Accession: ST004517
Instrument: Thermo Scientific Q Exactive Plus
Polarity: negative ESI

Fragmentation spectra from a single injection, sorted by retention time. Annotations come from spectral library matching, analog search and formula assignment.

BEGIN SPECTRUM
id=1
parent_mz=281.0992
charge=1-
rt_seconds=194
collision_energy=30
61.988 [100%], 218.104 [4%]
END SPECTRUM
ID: Composition C9H17N2O8-; not identified further.

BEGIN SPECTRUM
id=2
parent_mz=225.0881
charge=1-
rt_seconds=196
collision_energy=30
82.030 [48%] (C4H4NO-), 110.025 [3%], 112.040 [6%] (C5H6NO2-), 114.056 [3%], 153.067 [4%],
163.087 [3%], 181.098 [100%] (C9H13N2O2-), 182.102 [4%], 225.088 [78%] (precursor)
END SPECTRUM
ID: [M-H]- of C10H14N2O4: PyroGlu-Pro, O=C1CCC(C(=O)N2CCCC2C(=O)O)N1, or an isomer much like it.
Candidates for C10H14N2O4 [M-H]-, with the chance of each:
PyroGlu-Pro, O=C1CCC(C(=O)N2CCCC2C(=O)O)N1: 43%
CC1NC(C(=O)N2CCCC2C(=O)O)=CO1: 5%
not listed: 52%

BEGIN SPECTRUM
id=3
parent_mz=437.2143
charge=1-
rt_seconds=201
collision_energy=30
71.014 [5%] (C3H3O2-), 71.050 [4%], 88.040 [55%] (C3H6NO2-), 96.982 [3%], 146.082 [22%] (C6H12NO3-),
218.103 [100%] (C9H16NO5-), 329.209 [2%], 371.144 [3%]
END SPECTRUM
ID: Composition C18H33N2O10-; not identified further. Class: Organooxygen compounds.

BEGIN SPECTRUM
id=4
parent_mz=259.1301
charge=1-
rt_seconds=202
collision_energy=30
82.030 [2%] (C4H4NO-), 128.035 [14%] (C5H6NO3-), 130.087 [100%] (C6H12NO2-), 171.150 [11%] (C9H19N2O-), 180.103 [3%],
197.130 [19%] (C10H17N2O2-), 215.140 [3%], 241.119 [26%] (C11H17N2O4-), 259.130 [46%] (precursor)
END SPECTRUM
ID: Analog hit: 2-(3-carboxypropanoylamino)-3-methylpentanoic acid | CCC(C)C(N=C(O)CCC(=O)O)C(=O)O | [M-H]- | delta +29.0265 | +CH3N. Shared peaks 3, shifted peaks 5. Likely C11H20N2O5, observed as [M-H]-. Treat the relationship as a lead only.

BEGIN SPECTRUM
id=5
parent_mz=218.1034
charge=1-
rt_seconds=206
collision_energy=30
71.014 [9%] (C3H3O2-), 71.050 [7%] (C4H7O-), 88.040 [100%] (C3H6NO2-), 146.082 [47%] (C6H12NO3-), 218.103 [32%] (precursor)
END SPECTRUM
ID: C9H17NO5, seen as [M-H]-. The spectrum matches pantothenic acid, CC(C)(CO)C(O)C(=O)NCCC(=O)O (MSI level 2). Belongs to Organic oxygen compounds > Organooxygen compounds.

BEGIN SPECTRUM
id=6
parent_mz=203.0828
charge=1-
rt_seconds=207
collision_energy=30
72.009 [33%] (C2H2NO2-), 74.025 [42%] (C2H4NO2- glycinate), 116.050 [85%] (C8H6N-), 117.054 [8%], 142.066 [21%] (C10H8N-),
159.093 [31%] (C10H11N2-), 160.040 [7%], 203.082 [100%] (precursor)
END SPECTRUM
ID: Neutral formula C11H12N2O2 ([M-H]-); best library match Tryptophan, SMILES NC(Cc1c[nH]c2ccccc12)C(=O)O.

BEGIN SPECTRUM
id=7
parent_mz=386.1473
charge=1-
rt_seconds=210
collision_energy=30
88.040 [17%] (C3H6NO2-), 108.056 [11%] (C5H6N3-), 114.020 [15%] (C4H4NO3-), 134.061 [10%] (C8H8NO-), 217.062 [21%] (C11H9N2O3-),
244.109 [7%] (C13H14N3O2-), 271.119 [7%] (C14H15N4O2-), 297.099 [21%] (C15H13N4O3-), 368.136 [18%] (C18H18N5O4-), 386.147 [100%] (precursor)
END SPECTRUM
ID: Ion formula probably C18H20N5O5-.

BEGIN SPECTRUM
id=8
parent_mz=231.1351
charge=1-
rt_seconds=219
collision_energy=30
69.050 [7%], 73.041 [8%] (C2H5N2O-), 116.928 [4%], 130.087 [49%] (C6H12NO2-), 143.119 [17%] (C7H15N2O-),
175.942 [6%], 187.109 [100%] (C8H15N2O3-), 187.942 [5%], 188.112 [5%], 231.135 [25%] (precursor)
END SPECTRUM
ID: C10H19N2O4-; most likely C10H20N2O4 as [M-H]-. No structure assigned. Class: Carboxylic acids and derivatives.
Candidates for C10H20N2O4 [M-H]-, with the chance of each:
Threonylleucine, CC(C)CC(NC(=O)C(N)C(C)O)C(=O)O: 30%
Thr-Ile, CCC(C)C(NC(=O)C(N)C(C)O)C(=O)O: 20%
not listed: 50%
